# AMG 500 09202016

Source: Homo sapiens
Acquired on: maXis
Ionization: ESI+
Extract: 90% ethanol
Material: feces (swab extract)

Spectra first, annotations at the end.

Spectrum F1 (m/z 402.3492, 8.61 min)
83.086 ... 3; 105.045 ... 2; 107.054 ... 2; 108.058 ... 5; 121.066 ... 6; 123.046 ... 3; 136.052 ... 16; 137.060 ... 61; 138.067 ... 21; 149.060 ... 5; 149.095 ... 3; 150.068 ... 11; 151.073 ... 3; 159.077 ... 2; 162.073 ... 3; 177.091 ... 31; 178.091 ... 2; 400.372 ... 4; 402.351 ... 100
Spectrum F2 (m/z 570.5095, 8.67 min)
81.070 ... 5 <C6H9+>; 83.084 ... 8; 93.071 ... 6; 95.085 ... 5 <C7H11+>; 109.101 ... 12 <C8H13+>; 119.086 ... 11 <C9H11+>; 123.118 ... 11; 131.085 ... 7 <C10H11+>; 135.116 ... 10 <C10H15+>; 139.114 ... 7; 145.097 ... 6; 169.100 ... 10 <C13H13+>; 206.160 ... 5; 238.251 ... 24; 252.268 ... 24 <C17H34N+>; 253.271 ... 6; 256.263 ... 11 <C16H34NO+>; 264.268 ... 100 <C18H34N+>; 265.269 ... 20; 282.280 ... 16 <C18H36NO+>; 283.287 ... 5; 488.355 ... 5; 492.478 ... 26 <C32H62NO2+ (loss of C2H6O3)>; 493.486 ... 6; 510.489 ... 67 <C32H64NO3+ (loss of C2H4O2)>; 511.491 ... 26; 520.510 ... 13; 528.502 ... 7; 532.508 ... 21; 533.515 ... 17; 550.518 ... 44; 551.522 ... 21; 552.497 ... 44 <C34H66NO4+ (loss of H2O)>; 553.502 ... 21; 568.427 ... 8; 568.561 ... 5
Spectrum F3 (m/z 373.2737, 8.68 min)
87.042 ... 4; 105.070 ... 14 <C8H9+>; 119.081 ... 5; 128.061 ... 6; 129.053 ... 4; 131.087 ... 9; 133.103 ... 6; 139.077 ... 7; 145.100 ... 9; 157.101 ... 5 <C12H13+>; 163.117 ... 6; 165.070 ... 5 <C13H9+>; 169.101 ... 10 <C13H13+>; 182.111 ... 5; 184.119 ... 5; 197.135 ... 7; 198.135 ... 5; 199.145 ... 9; 205.131 ... 4; 207.139 ... 6 <C13H19O2+ (loss of C11H18O)>; 211.144 ... 5; 227.177 ... 7; 239.180 ... 9 <C18H23+ (loss of C6H14O3)>; 242.203 ... 8; 245.151 ... 8; 254.208 ... 6; 255.207 ... 5; 261.181 ... 7; 312.296 ... 6; 337.238 ... 7; 340.278 ... 6; 355.263 ... 100 <C24H35O2+ (loss of H2O)>; 356.270 ... 22 <C24H36O2+•>; 357.304 ... 7; 371.329 ... 7; 373.273 ... 22 <precursor>
Spectrum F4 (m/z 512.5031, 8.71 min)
81.071 ... 11; 82.065 ... 4; 83.088 ... 3; 95.085 ... 8 <C7H11+>; 97.101 ... 10 <C7H13+>; 109.100 ... 4; 131.086 ... 3; 135.116 ... 6 <C10H15+>; 137.133 ... 4; 228.229 ... 10; 236.240 ... 3; 237.231 ... 5; 240.271 ... 5; 242.249 ... 16; 243.254 ... 4; 252.269 ... 28 <C17H34N+>; 254.290 ... 3; 256.264 ... 7; 264.265 ... 3; 266.283 ... 6 <C18H36N+>; 270.278 ... 36 <C17H36NO+>; 271.283 ... 6; 283.262 ... 5; 284.296 ... 15 <C18H38NO+>; 285.298 ... 3; 288.295 ... 7; 289.294 ... 3; 302.309 ... 4; 475.453 ... 5; 476.471 ... 6; 492.478 ... 14; 493.469 ... 5; 494.493 ... 100 <C32H64NO2+ (loss of H2O)>; 495.499 ... 28; 512.503 ... 27 <precursor>
Spectrum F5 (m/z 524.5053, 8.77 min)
82.066 ... 5 <C5H8N+>; 250.249 ... 4; 252.268 ... 8 <C17H34N+>; 264.269 ... 100 <C18H34N+>; 265.271 ... 12; 282.279 ... 13 <C18H36NO+>; 283.278 ... 4; 488.485 ... 4; 506.494 ... 34 <C33H64NO2+ (loss of H2O)>; 507.490 ... 7; 522.432 ... 5
Spectrum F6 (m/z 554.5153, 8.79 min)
81.071 ... 5 <C6H9+>; 82.065 ... 3; 83.086 ... 7 <C6H11+>; 95.086 ... 7 <C7H11+>; 97.065 ... 3; 97.103 ... 4; 107.084 ... 4; 121.102 ... 5 <C9H13+>; 157.103 ... 4; 205.162 ... 3; 237.217 ... 3; 252.270 ... 14; 253.274 ... 3; 254.283 ... 11; 264.269 ... 87 <C18H34N+>; 265.272 ... 21; 268.263 ... 8 <C17H34NO+>; 270.277 ... 6; 272.262 ... 5; 282.279 ... 100 <C18H36NO+>; 283.284 ... 14; 300.289 ... 26; 312.255 ... 4; 506.493 ... 8 <C33H64NO2+ (loss of CH4O2)>; 518.494 ... 29 <C34H64NO2+ (loss of 2 H2O)>; 519.495 ... 11; 520.509 ... 3; 536.505 ... 33 <C34H66NO3+ (loss of H2O)>; 537.512 ... 11; 538.517 ... 7; 551.435 ... 3; 554.512 ... 16 <precursor>
Spectrum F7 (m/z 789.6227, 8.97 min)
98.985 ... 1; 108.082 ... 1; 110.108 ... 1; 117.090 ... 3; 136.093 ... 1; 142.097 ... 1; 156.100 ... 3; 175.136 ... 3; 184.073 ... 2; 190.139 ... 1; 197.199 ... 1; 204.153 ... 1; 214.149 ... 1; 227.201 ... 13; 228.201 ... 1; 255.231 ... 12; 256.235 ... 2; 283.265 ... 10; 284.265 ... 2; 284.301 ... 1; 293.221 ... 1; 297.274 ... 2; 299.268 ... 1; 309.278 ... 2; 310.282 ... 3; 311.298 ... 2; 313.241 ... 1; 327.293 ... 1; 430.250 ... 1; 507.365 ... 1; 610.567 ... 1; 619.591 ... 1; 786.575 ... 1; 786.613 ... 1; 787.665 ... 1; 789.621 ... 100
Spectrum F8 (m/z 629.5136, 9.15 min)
107.084 ... 8; 109.096 ... 4; 119.085 ... 5 <C9H11+>; 132.093 ... 4; 133.100 ... 5; 145.102 ... 32 <C11H13+>; 146.105 ... 6; 151.114 ... 5; 157.102 ... 8 <C12H13+>; 159.117 ... 19 <C12H15+>; 161.134 ... 6; 163.147 ... 8 <C12H19+>; 173.131 ... 10; 183.115 ... 6; 197.134 ... 7; 199.147 ... 15; 201.168 ... 8; 213.164 ... 6 <C16H21+>; 215.179 ... 6 <C16H23+>; 219.140 ... 5; 227.144 ... 7; 227.182 ... 8; 245.152 ... 20; 247.166 ... 4; 257.242 ... 5; 259.168 ... 6; 309.257 ... 45 <C23H33+>; 310.264 ... 18; 337.254 ... 20 <C24H33O+>; 338.251 ... 4; 355.262 ... 100 <C24H35O2+>; 356.264 ... 23; 357.272 ... 20; 358.282 ... 6; 373.275 ... 9; 611.510 ... 6
Spectrum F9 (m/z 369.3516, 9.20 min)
79.055 ... 4 <C6H7+>; 81.070 ... 15 <C6H9+>; 83.088 ... 7; 93.070 ... 9 <C7H9+>; 105.047 ... 7; 105.070 ... 5 <C8H9+>; 107.084 ... 8; 109.102 ... 11 <C8H13+>; 111.116 ... 6 <C8H15+>; 119.085 ... 12 <C9H11+>; 121.101 ... 18 <C9H13+>; 123.117 ... 6 <C9H15+>; 133.100 ... 4; 135.116 ... 13 <C10H15+>; 145.106 ... 9; 147.117 ... 32 <C11H15+>; 149.133 ... 12 <C11H17+>; 151.148 ... 6 <C11H19+>; 159.116 ... 5 <C12H15+>; 161.133 ... 28 <C12H17+>; 175.148 ... 13 <C13H19+ (loss of C14H26)>; 189.165 ... 6; 201.162 ... 5; 203.178 ... 5; 215.182 ... 5; 219.209 ... 4; 229.192 ... 15; 233.223 ... 5; 243.212 ... 10 <C18H27+ (loss of C9H18)>; 247.252 ... 6; 257.241 ... 8; 259.240 ... 10; 274.260 ... 5; 287.277 ... 6; 313.291 ... 4; 369.350 ... 100 <precursor>
Spectrum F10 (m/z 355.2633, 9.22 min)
81.069 ... 13 <C6H9+>; 83.087 ... 6; 91.054 ... 13 <C7H7+>; 93.071 ... 13 <C7H9+>; 95.085 ... 12 <C7H11+>; 97.105 ... 6; 105.069 ... 12 <C8H9+>; 121.099 ... 5; 129.069 ... 5; 131.088 ... 5; 133.102 ... 8 <C10H13+>; 135.116 ... 16 <C10H15+>; 145.101 ... 36 <C11H13+>; 147.117 ... 9 <C11H15+>; 149.132 ... 7 <C11H17+>; 157.100 ... 6 <C12H13+ (loss of C12H22O2)>; 159.118 ... 21; 160.118 ... 6; 161.132 ... 9 <C12H17+ (loss of C12H18O2)>; 171.115 ... 9; 173.133 ... 9 <C13H17+ (loss of C11H18O2)>; 175.150 ... 5; 177.126 ... 8; 200.156 ... 6 <C15H20+•>; 207.140 ... 7; 209.159 ... 7; 213.159 ... 5; 215.187 ... 7; 221.149 ... 7; 227.180 ... 10 <C17H23+ (loss of C7H12O2)>; 229.190 ... 8; 235.166 ... 6; 239.180 ... 5 <C18H23+ (loss of C6H12O2)>; 247.173 ... 11; 249.181 ... 6; 355.264 ... 100 <precursor>
Spectrum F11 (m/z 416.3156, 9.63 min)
76.038 ... 22 <C2H6NO2+>; 95.089 ... 5; 109.101 ... 5 <C8H13+>; 110.109 ... 5; 115.109 ... 5; 121.103 ... 7; 133.100 ... 12 <C10H13+>; 135.117 ... 8 <C10H15+>; 145.106 ... 5; 147.114 ... 9; 158.080 ... 6; 159.114 ... 8; 161.132 ... 17 <C12H17+>; 162.093 ... 5; 163.149 ... 13 <C12H19+>; 171.117 ... 8 <C13H15+>; 177.126 ... 5; 177.164 ... 9 <C13H21+>; 189.123 ... 6; 191.141 ... 5; 202.113 ... 6; 203.180 ... 8 <C15H23+>; 207.209 ... 6; 212.233 ... 5; 213.163 ... 17 <C16H21+>; 215.178 ... 9; 216.192 ... 5; 241.193 ... 7; 252.163 ... 5; 323.276 ... 40; 326.134 ... 5; 341.284 ... 56 <C24H37O+ (loss of C2H5NO2)>; 342.288 ... 12; 343.285 ... 6; 350.137 ... 6; 416.318 ... 100 <precursor>
Spectrum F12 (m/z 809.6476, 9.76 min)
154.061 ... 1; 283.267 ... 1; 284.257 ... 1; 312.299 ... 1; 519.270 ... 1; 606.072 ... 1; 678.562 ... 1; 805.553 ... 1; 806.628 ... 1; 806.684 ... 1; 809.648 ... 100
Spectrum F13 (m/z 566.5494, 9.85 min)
82.066 ... 8 <C5H8N+>; 121.106 ... 3; 137.133 ... 4; 161.100 ... 3; 264.270 ... 100; 265.275 ... 16; 278.288 ... 4; 280.299 ... 5; 282.279 ... 23 <C18H36NO+>; 283.284 ... 4; 292.299 ... 27 <C20H38N+>; 293.316 ... 3; 298.318 ... 10; 299.314 ... 6; 310.313 ... 4; 316.314 ... 3; 519.525 ... 4; 530.532 ... 16; 532.534 ... 3; 548.541 ... 68 <C36H70NO2+ (loss of H2O)>; 549.554 ... 16; 550.578 ... 7; 563.484 ... 5; 566.551 ... 7 <precursor>

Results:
F1 (402.3492): Not annotated.
F2 (570.5095): Ion C34H68NO5+, likely [M+H]+ of C34H67NO5; structure open. Confidence 0.95.
F3 (373.2737): Composition C24H37O3+; not identified further. Class: Steroids and steroid derivatives.
F4 (512.5031): Ion C32H66NO3+, likely [M+H]+ of C32H65NO3; structure open. Class: Sphingolipids. Confidence 0.94.
F5 (524.5053): [M+H]+ of Cer 18:1;O2/15:0, C33H65NO3 (rule-based lipid annotation).
F6 (554.5153): Ion C34H68NO4+, likely [M+H]+ of C34H67NO4; structure open. Class: Organooxygen compounds.
F7 (789.6227): Unassigned.
F8 (629.5136): Ion C40H69O5+, likely [M+H]+ of C40H68O5; structure open. Class: Steroids and steroid derivatives. Confidence 0.92.
Ranked candidates for C40H68O5 [M+H]+: CCCCCCCCCCCCCCCC(=O)OC1CCC2(C)C(CCC3C2CC(=O)C2(C)C(C(C)CCC(=O)O)CCC32)C1 (in silico), p=0.15 | CCCCCCCCCCCCCCCC(=O)OC(=O)CCC(C)C1CCC2C3CCC4CC(O)CCC4(C)C3CC(=O)C12C (in silico), p=0.03 | none of these, p=0.82
F9 (369.3516): Composition C27H45+; not identified further. Class: Steroids and steroid derivatives.
F10 (355.2633): Composition C24H35O2+; not identified further.
F11 (416.3156): Composition C26H42NO3+; not identified further. Class: Steroids and steroid derivatives. Confidence 1.00.
F12 (809.6476): Not annotated.
F13 (566.5494): Lipid: Cer 18:1;O2/18:0 (C36H71NO3, [M+H]+).
